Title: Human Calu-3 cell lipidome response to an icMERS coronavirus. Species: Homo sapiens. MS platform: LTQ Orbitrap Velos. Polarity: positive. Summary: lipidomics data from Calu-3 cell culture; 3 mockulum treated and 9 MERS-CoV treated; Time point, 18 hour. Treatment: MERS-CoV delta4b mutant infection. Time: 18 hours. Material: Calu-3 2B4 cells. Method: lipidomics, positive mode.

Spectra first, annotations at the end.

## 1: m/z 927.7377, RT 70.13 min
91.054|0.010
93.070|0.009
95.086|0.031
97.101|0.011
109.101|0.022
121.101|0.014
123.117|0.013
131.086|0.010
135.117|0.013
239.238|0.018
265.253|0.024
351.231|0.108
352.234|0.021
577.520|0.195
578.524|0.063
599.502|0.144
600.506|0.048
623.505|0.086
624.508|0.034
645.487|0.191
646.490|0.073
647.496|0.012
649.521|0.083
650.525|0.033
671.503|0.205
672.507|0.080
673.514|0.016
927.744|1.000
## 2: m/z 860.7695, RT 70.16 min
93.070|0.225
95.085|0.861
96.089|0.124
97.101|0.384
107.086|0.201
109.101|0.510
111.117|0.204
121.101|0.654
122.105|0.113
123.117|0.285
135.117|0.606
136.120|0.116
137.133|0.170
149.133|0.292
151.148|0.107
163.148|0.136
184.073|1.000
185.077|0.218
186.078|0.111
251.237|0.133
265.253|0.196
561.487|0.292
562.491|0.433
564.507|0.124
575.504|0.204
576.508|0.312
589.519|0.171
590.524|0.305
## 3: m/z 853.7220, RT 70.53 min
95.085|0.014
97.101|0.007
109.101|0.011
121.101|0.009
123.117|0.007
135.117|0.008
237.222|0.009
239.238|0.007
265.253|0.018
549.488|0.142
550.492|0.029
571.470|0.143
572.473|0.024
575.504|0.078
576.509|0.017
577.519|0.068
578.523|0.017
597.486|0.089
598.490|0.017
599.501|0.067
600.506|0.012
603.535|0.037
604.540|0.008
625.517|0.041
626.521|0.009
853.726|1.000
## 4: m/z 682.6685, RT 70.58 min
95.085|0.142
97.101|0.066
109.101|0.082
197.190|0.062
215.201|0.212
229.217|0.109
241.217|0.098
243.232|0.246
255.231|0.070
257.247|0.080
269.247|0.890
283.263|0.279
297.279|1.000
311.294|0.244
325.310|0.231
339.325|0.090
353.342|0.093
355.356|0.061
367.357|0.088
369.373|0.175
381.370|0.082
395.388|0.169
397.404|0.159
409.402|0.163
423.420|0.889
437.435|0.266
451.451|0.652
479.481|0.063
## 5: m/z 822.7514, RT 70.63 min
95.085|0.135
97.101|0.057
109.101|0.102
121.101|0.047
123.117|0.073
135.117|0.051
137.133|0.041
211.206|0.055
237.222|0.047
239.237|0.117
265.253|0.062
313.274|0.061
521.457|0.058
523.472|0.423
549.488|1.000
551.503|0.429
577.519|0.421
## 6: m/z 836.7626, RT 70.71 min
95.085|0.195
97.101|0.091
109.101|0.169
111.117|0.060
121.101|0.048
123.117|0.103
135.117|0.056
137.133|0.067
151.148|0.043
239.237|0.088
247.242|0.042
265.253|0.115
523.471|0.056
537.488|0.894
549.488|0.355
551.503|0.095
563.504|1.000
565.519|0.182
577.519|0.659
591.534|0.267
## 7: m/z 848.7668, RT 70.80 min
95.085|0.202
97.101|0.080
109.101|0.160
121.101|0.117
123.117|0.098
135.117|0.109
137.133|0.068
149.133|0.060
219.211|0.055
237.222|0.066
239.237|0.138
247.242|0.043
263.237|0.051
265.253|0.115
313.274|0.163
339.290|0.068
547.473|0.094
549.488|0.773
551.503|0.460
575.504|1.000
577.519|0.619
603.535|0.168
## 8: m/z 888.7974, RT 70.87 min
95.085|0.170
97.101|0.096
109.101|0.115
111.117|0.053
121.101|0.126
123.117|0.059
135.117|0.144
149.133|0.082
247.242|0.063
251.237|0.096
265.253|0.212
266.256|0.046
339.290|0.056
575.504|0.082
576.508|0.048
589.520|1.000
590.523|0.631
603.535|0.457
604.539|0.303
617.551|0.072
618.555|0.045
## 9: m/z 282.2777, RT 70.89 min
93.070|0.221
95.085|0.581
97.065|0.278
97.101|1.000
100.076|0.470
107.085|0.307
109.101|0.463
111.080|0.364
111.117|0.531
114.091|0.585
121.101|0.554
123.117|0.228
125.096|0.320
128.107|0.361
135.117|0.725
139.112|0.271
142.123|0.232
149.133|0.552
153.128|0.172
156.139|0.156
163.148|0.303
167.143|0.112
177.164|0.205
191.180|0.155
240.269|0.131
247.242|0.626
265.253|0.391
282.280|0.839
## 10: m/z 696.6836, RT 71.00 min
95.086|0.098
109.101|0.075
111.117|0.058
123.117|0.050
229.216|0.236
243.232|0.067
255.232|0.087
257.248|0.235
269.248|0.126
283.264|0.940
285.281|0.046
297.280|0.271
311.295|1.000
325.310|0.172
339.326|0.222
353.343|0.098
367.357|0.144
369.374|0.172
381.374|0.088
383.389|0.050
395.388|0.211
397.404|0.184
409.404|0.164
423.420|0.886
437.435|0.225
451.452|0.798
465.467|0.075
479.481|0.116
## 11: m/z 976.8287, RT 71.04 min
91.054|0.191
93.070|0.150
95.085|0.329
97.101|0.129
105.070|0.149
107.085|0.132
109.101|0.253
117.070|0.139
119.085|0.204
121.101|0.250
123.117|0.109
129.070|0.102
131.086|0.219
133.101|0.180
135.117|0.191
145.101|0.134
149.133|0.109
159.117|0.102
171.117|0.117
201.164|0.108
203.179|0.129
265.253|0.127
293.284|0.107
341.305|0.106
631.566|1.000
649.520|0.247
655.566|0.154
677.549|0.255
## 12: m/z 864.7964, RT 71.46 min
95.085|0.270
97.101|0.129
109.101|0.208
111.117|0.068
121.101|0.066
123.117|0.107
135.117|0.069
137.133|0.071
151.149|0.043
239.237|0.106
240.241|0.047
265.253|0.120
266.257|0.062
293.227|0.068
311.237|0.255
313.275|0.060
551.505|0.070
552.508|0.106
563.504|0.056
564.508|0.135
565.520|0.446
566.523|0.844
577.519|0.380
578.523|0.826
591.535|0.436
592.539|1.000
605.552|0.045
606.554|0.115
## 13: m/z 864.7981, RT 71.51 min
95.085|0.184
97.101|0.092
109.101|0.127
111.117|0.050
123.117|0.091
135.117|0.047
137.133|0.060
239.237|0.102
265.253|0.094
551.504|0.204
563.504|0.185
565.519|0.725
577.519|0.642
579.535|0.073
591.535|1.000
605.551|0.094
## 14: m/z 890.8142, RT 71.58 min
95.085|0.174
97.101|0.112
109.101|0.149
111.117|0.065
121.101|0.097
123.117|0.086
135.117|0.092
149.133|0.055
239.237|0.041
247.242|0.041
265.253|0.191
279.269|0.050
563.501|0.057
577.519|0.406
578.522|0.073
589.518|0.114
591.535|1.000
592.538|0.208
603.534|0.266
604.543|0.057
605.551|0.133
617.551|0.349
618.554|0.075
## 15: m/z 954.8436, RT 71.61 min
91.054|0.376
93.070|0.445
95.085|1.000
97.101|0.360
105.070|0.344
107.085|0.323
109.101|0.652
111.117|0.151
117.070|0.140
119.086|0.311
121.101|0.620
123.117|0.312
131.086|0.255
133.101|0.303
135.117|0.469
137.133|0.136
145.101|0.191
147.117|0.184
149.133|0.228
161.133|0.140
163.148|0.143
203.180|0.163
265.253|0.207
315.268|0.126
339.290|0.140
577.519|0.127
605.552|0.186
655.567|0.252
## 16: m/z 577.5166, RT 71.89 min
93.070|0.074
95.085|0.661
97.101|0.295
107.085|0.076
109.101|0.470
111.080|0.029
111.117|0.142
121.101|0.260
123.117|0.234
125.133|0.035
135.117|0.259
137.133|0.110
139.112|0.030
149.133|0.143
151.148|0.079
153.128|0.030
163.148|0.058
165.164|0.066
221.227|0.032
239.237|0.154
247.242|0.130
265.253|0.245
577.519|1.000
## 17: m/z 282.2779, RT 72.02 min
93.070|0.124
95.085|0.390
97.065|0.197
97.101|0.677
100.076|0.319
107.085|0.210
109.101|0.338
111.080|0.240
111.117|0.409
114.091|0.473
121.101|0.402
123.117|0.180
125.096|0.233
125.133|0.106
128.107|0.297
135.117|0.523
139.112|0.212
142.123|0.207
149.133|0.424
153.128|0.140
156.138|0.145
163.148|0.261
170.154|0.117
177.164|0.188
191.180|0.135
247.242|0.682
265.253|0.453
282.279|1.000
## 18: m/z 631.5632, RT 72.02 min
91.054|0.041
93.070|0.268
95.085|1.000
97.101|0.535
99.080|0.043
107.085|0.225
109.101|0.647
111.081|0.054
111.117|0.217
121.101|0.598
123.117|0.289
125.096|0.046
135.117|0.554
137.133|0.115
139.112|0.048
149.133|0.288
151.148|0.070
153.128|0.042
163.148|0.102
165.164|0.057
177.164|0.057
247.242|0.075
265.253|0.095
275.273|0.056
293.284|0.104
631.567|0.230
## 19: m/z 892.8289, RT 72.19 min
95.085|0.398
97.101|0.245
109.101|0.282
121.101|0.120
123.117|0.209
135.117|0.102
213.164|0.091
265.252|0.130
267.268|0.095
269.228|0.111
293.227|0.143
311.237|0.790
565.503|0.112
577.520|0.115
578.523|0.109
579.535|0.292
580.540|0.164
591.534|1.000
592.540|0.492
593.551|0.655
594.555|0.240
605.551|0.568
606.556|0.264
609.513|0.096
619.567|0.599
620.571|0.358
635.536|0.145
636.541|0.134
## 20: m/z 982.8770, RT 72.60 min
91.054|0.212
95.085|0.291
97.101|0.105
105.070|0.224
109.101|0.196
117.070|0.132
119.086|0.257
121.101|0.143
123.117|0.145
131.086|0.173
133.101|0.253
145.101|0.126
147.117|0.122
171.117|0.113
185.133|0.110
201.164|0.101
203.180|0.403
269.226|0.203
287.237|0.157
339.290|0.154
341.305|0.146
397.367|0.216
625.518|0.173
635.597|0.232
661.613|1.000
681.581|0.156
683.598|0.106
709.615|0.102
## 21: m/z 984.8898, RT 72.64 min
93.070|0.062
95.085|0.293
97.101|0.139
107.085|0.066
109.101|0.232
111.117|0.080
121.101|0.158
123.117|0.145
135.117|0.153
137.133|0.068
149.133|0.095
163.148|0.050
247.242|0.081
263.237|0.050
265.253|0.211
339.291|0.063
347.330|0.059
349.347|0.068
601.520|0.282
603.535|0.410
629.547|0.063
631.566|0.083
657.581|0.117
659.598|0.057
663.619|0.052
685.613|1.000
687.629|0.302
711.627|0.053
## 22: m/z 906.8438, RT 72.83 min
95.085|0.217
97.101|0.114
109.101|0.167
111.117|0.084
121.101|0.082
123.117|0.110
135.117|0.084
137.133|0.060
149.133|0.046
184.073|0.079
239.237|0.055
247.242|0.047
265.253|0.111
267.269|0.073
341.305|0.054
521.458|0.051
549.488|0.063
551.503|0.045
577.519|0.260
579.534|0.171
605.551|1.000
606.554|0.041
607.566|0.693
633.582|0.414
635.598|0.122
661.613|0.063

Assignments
1 (927.7377): Tentative composition C59H100NaO6+.
Fragment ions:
- 91.054 = C7H7+
- 93.070 = C7H9+
- 95.086 = C7H11+
- 97.101 = C7H13+
- 109.101 = C8H13+
- 121.101 = C9H13+
- 123.117 = C9H15+
- 131.086 = C10H11+
- 135.117 = C10H15+
- 239.238 = C16H31O+
- 265.253 = C18H33O+
- 577.520 = C37H69O4+
- 623.505 = C41H67O4+
- 649.521 = C43H69O4+
- 671.503 = C43H68NaO4+
- 927.744 = precursor
2 (860.7695): triacylglycerol; TG 51:3; C54H98O6; [M+NH4]+.
Fragment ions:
- 93.070 = C7H9+
- 95.085 = C7H11+
- 97.101 = C7H13+
- 107.086 = C8H11+
- 109.101 = C8H13+
- 111.117 = C8H15+
- 121.101 = C9H13+
- 123.117 = C9H15+
- 135.117 = C10H15+
- 137.133 = C10H17+
- 149.133 = C11H17+
- 151.148 = C11H19+
- 163.148 = C12H19+
- 251.237 = C17H31O+
- 265.253 = C18H33O+
- 561.487 = C36H65O4+
- 575.504 = C37H67O4+
- 589.519 = C38H69O4+
3 (853.7220): Tentative composition C53H98NaO6+.
Fragment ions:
- 95.085 = C7H11+
- 97.101 = C7H13+
- 109.101 = C8H13+
- 121.101 = C9H13+
- 123.117 = C9H15+
- 135.117 = C10H15+
- 237.222 = C16H29O+
- 239.238 = C16H31O+
- 265.253 = C18H33O+
- 575.504 = C37H67O4+
- 597.486 = C37H66NaO4+
- 625.517 = C39H70NaO4+
- 853.726 = precursor
4 (682.6685): C43H88NO4+; most likely C43H84O4 as [M+NH4]+. No structure assigned.
Fragment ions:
- 95.085 = C7H11+
- 97.101 = C7H13+
- 109.101 = C8H13+
- 197.190 = C13H25O+
- 215.201 = C13H27O2+
- 229.217 = C14H29O2+
- 241.217 = C15H29O2+
- 243.232 = C15H31O2+
- 255.231 = C16H31O2+
- 257.247 = C16H33O2+
- 269.247 = C17H33O2+
- 283.263 = C18H35O2+
- 297.279 = C19H37O2+
- 311.294 = C20H39O2+
- 325.310 = C21H41O2+
- 339.325 = C22H43O2+
- 353.342 = C23H45O2+
- 355.356 = C23H47O2+
- 367.357 = C24H47O2+
- 369.373 = C24H49O2+
- 395.388 = C26H51O2+
- 397.404 = C26H53O2+
- 423.420 = C28H55O2+
- 437.435 = C29H57O2+
- 451.451 = C30H59O2+
- 479.481 = C32H63O2+
5 (822.7514): triacylglycerol; TG 48:1; C51H96O6; [M+NH4]+. Sum composition; the individual chains are not resolved.
Fragment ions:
- 95.085 = C7H11+
- 97.101 = C7H13+
- 109.101 = C8H13+
- 121.101 = C9H13+
- 123.117 = C9H15+
- 135.117 = C10H15+
- 137.133 = C10H17+
- 211.206 = C14H27O+
- 237.222 = C16H29O+
- 239.237 = C16H31O+
- 265.253 = C18H33O+
- 313.274 = C19H37O3+
- 521.457 = C33H61O4+
- 523.472 = C33H63O4+
- 549.488 = C35H65O4+
- 551.503 = C35H67O4+
- 577.519 = C37H69O4+
6 (836.7626): triacylglycerol; TG 49:1; C52H98O6; [M+NH4]+. Only the total of carbons and double bonds is known.
Fragment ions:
- 95.085 = C7H11+
- 97.101 = C7H13+
- 109.101 = C8H13+
- 111.117 = C8H15+
- 121.101 = C9H13+
- 123.117 = C9H15+
- 135.117 = C10H15+
- 137.133 = C10H17+
- 151.148 = C11H19+
- 239.237 = C16H31O+
- 247.242 = C18H31+
- 265.253 = C18H33O+
- 523.471 = C33H63O4+
- 537.488 = C34H65O4+
- 549.488 = C35H65O4+
- 551.503 = C35H67O4+
- 563.504 = C36H67O4+
- 565.519 = C36H69O4+
- 577.519 = C37H69O4+
- 591.534 = C38H71O4+
7 (848.7668): Lipid: TG 50:2 (C53H98O6, [M+NH4]+).
Fragment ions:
- 95.085 = C7H11+
- 97.101 = C7H13+
- 109.101 = C8H13+
- 121.101 = C9H13+
- 123.117 = C9H15+
- 135.117 = C10H15+
- 137.133 = C10H17+
- 149.133 = C11H17+
- 219.211 = C16H27+
- 237.222 = C16H29O+
- 239.237 = C16H31O+
- 247.242 = C18H31+
- 263.237 = C18H31O+
- 265.253 = C18H33O+
- 313.274 = C19H37O3+
- 339.290 = C21H39O3+
- 547.473 = C35H63O4+
- 549.488 = C35H65O4+
- 551.503 = C35H67O4+
- 575.504 = C37H67O4+
- 577.519 = C37H69O4+
- 603.535 = C39H71O4+
8 (888.7974): Level 3: TG 53:3 | C56H102O6 | [M+NH4]+. Only the total of carbons and double bonds is known.
Fragment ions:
- 95.085 = C7H11+
- 97.101 = C7H13+
- 109.101 = C8H13+
- 111.117 = C8H15+
- 121.101 = C9H13+
- 123.117 = C9H15+
- 135.117 = C10H15+
- 149.133 = C11H17+
- 247.242 = C18H31+
- 251.237 = C17H31O+
- 265.253 = C18H33O+
- 339.290 = C21H39O3+
- 575.504 = C37H67O4+
- 589.520 = C38H69O4+
- 603.535 = C39H71O4+
- 617.551 = C40H73O4+
9 (282.2777): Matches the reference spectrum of FA 18:1 amide: C18H35NO, ion [M+H]+. Double-bond position and branching are not determined. Class: fatty acid amide.
Fragment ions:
- 93.070 = C7H9+ (C11H27NO lost)
- 95.085 = C7H11+ (C11H25NO lost)
- 97.065 = C6H9O+ (C12H27N lost)
- 97.101 = C7H13+ (C11H23NO lost)
- 100.076 = C5H10NO+ (C13H26 lost)
- 107.085 = C8H11+ (C10H25NO lost)
- 109.101 = C8H13+ (C10H23NO lost)
- 111.080 = C7H11O+ (C11H25N lost)
- 111.117 = C8H15+ (C10H21NO lost)
- 114.091 = C6H12NO+ (C12H24 lost)
- 121.101 = C9H13+ (C9H23NO lost)
- 123.117 = C9H15+ (C9H21NO lost)
- 125.096 = C8H13O+ (C10H23N lost)
- 128.107 = C7H14NO+ (C11H22 lost)
- 135.117 = C10H15+ (C8H21NO lost)
- 139.112 = C9H15O+ (C9H21N lost)
- 142.123 = C8H16NO+ (C10H20 lost)
- 149.133 = C11H17+ (C7H19NO lost)
- 153.128 = C10H17O+ (C8H19N lost)
- 156.139 = C9H18NO+ (C9H18 lost)
- 167.143 = C11H19O+ (C7H17N lost)
- 247.242 = C18H31+ (H2O + NH3 lost)
- 265.253 = C18H33O+ (NH3 lost)
- 282.280 = precursor
10 (696.6836): C44H90NO4+; most likely C44H86O4 as [M+NH4]+. No structure assigned.
Fragment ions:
- 95.086 = C7H11+
- 109.101 = C8H13+
- 111.117 = C8H15+
- 123.117 = C9H15+
- 229.216 = C14H29O2+
- 243.232 = C15H31O2+
- 255.232 = C16H31O2+
- 257.248 = C16H33O2+
- 269.248 = C17H33O2+
- 283.264 = C18H35O2+
- 297.280 = C19H37O2+
- 311.295 = C20H39O2+
- 325.310 = C21H41O2+
- 339.326 = C22H43O2+
- 353.343 = C23H45O2+
- 367.357 = C24H47O2+
- 369.374 = C24H49O2+
- 381.374 = C25H49O2+
- 383.389 = C25H51O2+
- 395.388 = C26H51O2+
- 397.404 = C26H53O2+
- 409.404 = C27H53O2+
- 423.420 = C28H55O2+
- 437.435 = C29H57O2+
- 451.452 = C30H59O2+
- 465.467 = C31H61O2+
- 479.481 = C32H63O2+
11 (976.8287): [M+NH4]+ of TG 60:8, C63H106O6 (rule-based lipid annotation). Only the total of carbons and double bonds is known.
Fragment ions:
- 91.054 = C7H7+
- 93.070 = C7H9+
- 95.085 = C7H11+
- 97.101 = C7H13+
- 105.070 = C8H9+
- 107.085 = C8H11+
- 109.101 = C8H13+
- 117.070 = C9H9+
- 119.085 = C9H11+
- 121.101 = C9H13+
- 123.117 = C9H15+
- 129.070 = C10H9+
- 131.086 = C10H11+
- 133.101 = C10H13+
- 135.117 = C10H15+
- 145.101 = C11H13+
- 149.133 = C11H17+
- 159.117 = C12H15+
- 171.117 = C13H15+
- 201.164 = C15H21+
- 203.179 = C15H23+
- 265.253 = C18H33O+
- 293.284 = C20H37O+
- 341.305 = C21H41O3+
- 631.566 = C41H75O4+
- 649.520 = C43H69O4+
- 655.566 = C43H75O4+
- 677.549 = C45H73O4+
12 (864.7964): triacylglycerol; TG 51:1; C54H102O6; [M+NH4]+. Sum composition; the individual chains are not resolved.
Fragment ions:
- 95.085 = C7H11+
- 97.101 = C7H13+
- 109.101 = C8H13+
- 111.117 = C8H15+
- 121.101 = C9H13+
- 123.117 = C9H15+
- 135.117 = C10H15+
- 137.133 = C10H17+
- 151.149 = C11H19+
- 239.237 = C16H31O+
- 265.253 = C18H33O+
- 293.227 = C22H29+
- 311.237 = C22H31O+
- 313.275 = C19H37O3+
- 551.505 = C35H67O4+
- 563.504 = C36H67O4+
- 565.520 = C36H69O4+
- 577.519 = C37H69O4+
- 591.535 = C38H71O4+
- 605.552 = C39H73O4+
13 (864.7981): [M+NH4]+ of TG 51:1, C54H102O6 (rule-based lipid annotation).
Fragment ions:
- 95.085 = C7H11+
- 97.101 = C7H13+
- 109.101 = C8H13+
- 111.117 = C8H15+
- 123.117 = C9H15+
- 135.117 = C10H15+
- 137.133 = C10H17+
- 239.237 = C16H31O+
- 265.253 = C18H33O+
- 551.504 = C35H67O4+
- 563.504 = C36H67O4+
- 565.519 = C36H69O4+
- 577.519 = C37H69O4+
- 579.535 = C37H71O4+
- 591.535 = C38H71O4+
- 605.551 = C39H73O4+
14 (890.8142): Lipid: TG 53:2 (C56H104O6, [M+NH4]+).
Fragment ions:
- 95.085 = C7H11+
- 97.101 = C7H13+
- 109.101 = C8H13+
- 111.117 = C8H15+
- 121.101 = C9H13+
- 123.117 = C9H15+
- 135.117 = C10H15+
- 149.133 = C11H17+
- 239.237 = C16H31O+
- 247.242 = C18H31+
- 265.253 = C18H33O+
- 279.269 = C19H35O+
- 563.501 = C36H67O4+
- 577.519 = C37H69O4+
- 589.518 = C38H69O4+
- 591.535 = C38H71O4+
- 603.534 = C39H71O4+
- 605.551 = C39H73O4+
- 617.551 = C40H73O4+
15 (954.8436): Lipid: TG 58:5 (C61H108O6, [M+NH4]+).
Fragment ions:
- 91.054 = C7H7+
- 93.070 = C7H9+
- 95.085 = C7H11+
- 97.101 = C7H13+
- 105.070 = C8H9+
- 107.085 = C8H11+
- 109.101 = C8H13+
- 111.117 = C8H15+
- 117.070 = C9H9+
- 119.086 = C9H11+
- 121.101 = C9H13+
- 123.117 = C9H15+
- 131.086 = C10H11+
- 133.101 = C10H13+
- 135.117 = C10H15+
- 137.133 = C10H17+
- 145.101 = C11H13+
- 147.117 = C11H15+
- 149.133 = C11H17+
- 161.133 = C12H17+
- 163.148 = C12H19+
- 203.180 = C15H23+
- 265.253 = C18H33O+
- 315.268 = C22H35O+
- 339.290 = C21H39O3+
- 577.519 = C37H69O4+
- 605.552 = C39H73O4+
- 655.567 = C43H75O4+
16 (577.5166): The ion is C37H69O4+. Class: Glycerolipids.
Fragment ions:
- 93.070 = C7H9+
- 95.085 = C7H11+
- 97.101 = C7H13+
- 107.085 = C8H11+
- 109.101 = C8H13+
- 111.080 = C7H11O+
- 111.117 = C8H15+
- 121.101 = C9H13+
- 123.117 = C9H15+
- 125.133 = C9H17+
- 135.117 = C10H15+
- 137.133 = C10H17+
- 139.112 = C9H15O+
- 149.133 = C11H17+
- 151.148 = C11H19+
- 153.128 = C10H17O+
- 163.148 = C12H19+
- 165.164 = C12H21+
- 221.227 = C16H29+
- 239.237 = C16H31O+
- 247.242 = C18H31+
- 265.253 = C18H33O+
- 577.519 = precursor
17 (282.2779): Lipid FA 18:1 amide (C18H35NO, [M+H]+), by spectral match. Class: fatty acid amide.
Fragment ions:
- 93.070 = C7H9+ (C11H27NO lost)
- 95.085 = C7H11+ (C11H25NO lost)
- 97.065 = C6H9O+ (C12H27N lost)
- 97.101 = C7H13+ (C11H23NO lost)
- 100.076 = C5H10NO+ (C13H26 lost)
- 107.085 = C8H11+ (C10H25NO lost)
- 109.101 = C8H13+ (C10H23NO lost)
- 111.080 = C7H11O+ (C11H25N lost)
- 111.117 = C8H15+ (C10H21NO lost)
- 114.091 = C6H12NO+ (C12H24 lost)
- 121.101 = C9H13+ (C9H23NO lost)
- 123.117 = C9H15+ (C9H21NO lost)
- 125.096 = C8H13O+ (C10H23N lost)
- 125.133 = C9H17+ (C9H19NO lost)
- 128.107 = C7H14NO+ (C11H22 lost)
- 135.117 = C10H15+ (C8H21NO lost)
- 139.112 = C9H15O+ (C9H21N lost)
- 142.123 = C8H16NO+ (C10H20 lost)
- 149.133 = C11H17+ (C7H19NO lost)
- 153.128 = C10H17O+ (C8H19N lost)
- 156.138 = C9H18NO+ (C9H18 lost)
- 170.154 = C10H20NO+ (C8H16 lost)
- 247.242 = C18H31+ (H2O + NH3 lost)
- 265.253 = C18H33O+ (NH3 lost)
- 282.279 = precursor
18 (631.5632): The ion is C41H75O4+. Class: Glycerolipids.
Fragment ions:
- 91.054 = C7H7+
- 93.070 = C7H9+
- 95.085 = C7H11+
- 97.101 = C7H13+
- 99.080 = C6H11O+
- 107.085 = C8H11+
- 109.101 = C8H13+
- 111.081 = C7H11O+
- 111.117 = C8H15+
- 121.101 = C9H13+
- 123.117 = C9H15+
- 125.096 = C8H13O+
- 135.117 = C10H15+
- 137.133 = C10H17+
- 139.112 = C9H15O+
- 149.133 = C11H17+
- 151.148 = C11H19+
- 153.128 = C10H17O+
- 163.148 = C12H19+
- 165.164 = C12H21+
- 177.164 = C13H21+
- 247.242 = C18H31+
- 265.253 = C18H33O+
- 275.273 = C20H35+
- 293.284 = C20H37O+
- 631.567 = precursor
19 (892.8289): Level 3: TG 53:1 | C56H106O6 | [M+NH4]+.
Fragment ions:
- 95.085 = C7H11+
- 97.101 = C7H13+
- 109.101 = C8H13+
- 121.101 = C9H13+
- 123.117 = C9H15+
- 135.117 = C10H15+
- 213.164 = C16H21+
- 265.252 = C18H33O+
- 267.268 = C18H35O+
- 269.228 = C20H29+
- 293.227 = C22H29+
- 311.237 = C22H31O+
- 577.520 = C37H69O4+
- 579.535 = C37H71O4+
- 591.534 = C38H71O4+
- 593.551 = C38H73O4+
- 605.551 = C39H73O4+
- 619.567 = C40H75O4+
20 (982.8770): triacylglycerol; TG 60:5; C63H112O6; [M+NH4]+. Sum composition; the individual chains are not resolved.
Fragment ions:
- 91.054 = C7H7+
- 95.085 = C7H11+
- 97.101 = C7H13+
- 105.070 = C8H9+
- 109.101 = C8H13+
- 117.070 = C9H9+
- 119.086 = C9H11+
- 121.101 = C9H13+
- 123.117 = C9H15+
- 131.086 = C10H11+
- 133.101 = C10H13+
- 145.101 = C11H13+
- 147.117 = C11H15+
- 171.117 = C13H15+
- 185.133 = C14H17+
- 201.164 = C15H21+
- 203.180 = C15H23+
- 269.226 = C20H29+
- 287.237 = C20H31O+
- 339.290 = C21H39O3+
- 341.305 = C21H41O3+
- 397.367 = C25H49O3+
- 625.518 = C41H69O4+
- 635.597 = C41H79O4+
- 661.613 = C43H81O4+
- 681.581 = C45H77O4+
- 683.598 = C45H79O4+
- 709.615 = C47H81O4+
21 (984.8898): [M+NH4]+ of TG 60:4, C63H114O6 (rule-based lipid annotation). Sum composition; the individual chains are not resolved.
Fragment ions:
- 93.070 = C7H9+
- 95.085 = C7H11+
- 97.101 = C7H13+
- 107.085 = C8H11+
- 109.101 = C8H13+
- 111.117 = C8H15+
- 121.101 = C9H13+
- 123.117 = C9H15+
- 135.117 = C10H15+
- 137.133 = C10H17+
- 149.133 = C11H17+
- 163.148 = C12H19+
- 247.242 = C18H31+
- 263.237 = C18H31O+
- 265.253 = C18H33O+
- 339.291 = C21H39O3+
- 347.330 = C24H43O+
- 349.347 = C24H45O+
- 601.520 = C39H69O4+
- 603.535 = C39H71O4+
- 631.566 = C41H75O4+
- 657.581 = C43H77O4+
- 659.598 = C43H79O4+
- 685.613 = C45H81O4+
- 687.629 = C45H83O4+
- 711.627 = C47H83O4+
22 (906.8438): Level 3: TG 54:1 | C57H108O6 | [M+NH4]+.
Fragment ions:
- 95.085 = C7H11+
- 97.101 = C7H13+
- 109.101 = C8H13+
- 111.117 = C8H15+
- 121.101 = C9H13+
- 123.117 = C9H15+
- 135.117 = C10H15+
- 137.133 = C10H17+
- 149.133 = C11H17+
- 239.237 = C16H31O+
- 247.242 = C18H31+
- 265.253 = C18H33O+
- 267.269 = C18H35O+
- 341.305 = C21H41O3+
- 521.458 = C33H61O4+
- 549.488 = C35H65O4+
- 551.503 = C35H67O4+
- 577.519 = C37H69O4+
- 579.534 = C37H71O4+
- 605.551 = C39H73O4+
- 607.566 = C39H75O4+
- 633.582 = C41H77O4+
- 635.598 = C41H79O4+
- 661.613 = C43H81O4+
